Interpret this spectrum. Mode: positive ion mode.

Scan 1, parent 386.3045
81.070, 170 C6H9+ / 91.054, 81 C7H7+ / 93.069, 183 C7H9+ / 95.085, 482 C7H11+ / 97.100, 35 / 105.070, 372 C8H9+ / 107.085, 508 C8H11+ / 108.088, 71 / 109.101, 659 C8H13+ / 110.104, 42 / 111.116, 33 / 119.086, 489 C9H11+ / 120.090, 37 / 121.100, 249 / 123.116, 260 / 133.102, 441 / 135.116, 140 / 147.117, 946 / 148.116, 35 / 149.098, 89 / 159.116, 59 C12H15+ / 161.132, 394 / 163.149, 37 / 167.105, 36 / 173.133, 51 / 175.147, 147 / 203.178, 999 C15H23+ / 204.184, 91 / 207.140, 93 / 265.255, 143 / 309.278, 67 C20H37O2+ / 309.317, 70 / 323.273, 53 C24H35+ / 333.344, 37 / 351.361, 76 / 369.275, 37
Interpretation: Ion C25H40NO2+, likely [M+NH4]+ of C25H36O2; structure open. Likely class: Prenol lipids. tR 14.7 min.

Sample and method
Source given for the study: eudicotyledons
Acquired on: Maxis II q-TOF
Preparation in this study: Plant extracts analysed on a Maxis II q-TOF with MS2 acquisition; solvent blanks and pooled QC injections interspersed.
Dataset: Various plant parts
Repository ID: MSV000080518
